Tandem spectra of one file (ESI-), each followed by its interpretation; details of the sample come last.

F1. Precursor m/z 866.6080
(796.913,2%)  (796.763,5%)  (796.584,80%)  (795.589,24%)  (794.571,50%)  (509.332,2%)  (508.340,19%)[C25H51NO7P-]  (490.329,3%)  (305.249,93%)[C20H33O2-]  (304.237,15%)  (303.233,100%)[C20H31O2-]  (284.268,6%)  (283.264,51%)[C18H35O2-]  (259.245,4%)[C19H31-]  (168.042,3%)  (141.016,7%)  (59.014,14%)[C2H3O2-].
Interpretation: The ion is C45H89NO12P-. Another ion of the same compound would help confirm this. (p = 0.98). Elutes at 6.2 min. CE 35.

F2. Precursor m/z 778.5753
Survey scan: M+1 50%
(778.570,16%)[C45H81NO7P- (precursor)]  (619.581,13%)[C44H75O-]  (618.581,29%)  (467.329,5%)[C27H48O4P-]  (466.329,11%)[C23H49NO6P-]  (448.329,4%)  (331.251,5%)  (330.252,27%)  (329.349,9%)  (329.248,100%)[C22H33O2-]  (303.233,16%)[C20H31O2-]  (285.259,5%)[C21H33-]  (119.036,18%)[C4H7O4-]  (113.024,6%)[C5H5O3-]  (101.025,15%)[C4H5O3-]  (89.024,26%)[C3H5O3-]  (71.014,9%)[C3H3O2-]  (59.015,14%)[C2H3O2-].
Interpretation: C45H81NO7P-; most likely C45H82NO7P as [M-H]-. No structure assigned. (p = 0.97). Elutes at 6.6 min. CE 35.

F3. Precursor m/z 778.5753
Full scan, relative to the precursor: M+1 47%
(778.575,16%)[C45H81NO7P- (precursor)]  (619.586,10%)  (618.583,28%)[C40H76NO3-]  (467.330,6%)  (466.329,16%)[C23H49NO6P-]  (448.318,8%)[C23H47NO5P-]  (331.257,9%)  (330.252,30%)  (329.370,5%)  (329.248,100%)[C22H33O2-]  (303.234,12%)[C20H31O2-]  (285.257,13%)[C21H33-]  (119.035,12%)[C4H7O4-]  (113.024,7%)[C5H5O3-]  (101.024,16%)[C4H5O3-]  (89.025,22%)[C3H5O3-]  (71.013,6%)[C3H3O2-]  (59.014,20%)[C2H3O2-].
Interpretation: C45H81NO7P-; most likely C45H82NO7P as [M-H]-. No structure assigned. (p = 0.97). Elutes at 6.7 min. CE 35.

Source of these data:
MS platform: Agilent 6530 QTOF
Method: lipidomics, negative mode, reversed phase C18, Agilent 6530 QTOF
Run type: pooled QC
Sample: chromatography: Reversed phase; Agilent ZORBAX Eclipse Plus C18 (50 x 2.1mm,1.8um); sample source: Serum; material: Blood (serum)
Study: A multi-omic census reveals obesity-associated microRNA miR-let-7 as novel instigator of adipose mitochondrial dysfunction and of intergenerational metabolic decline.
Repository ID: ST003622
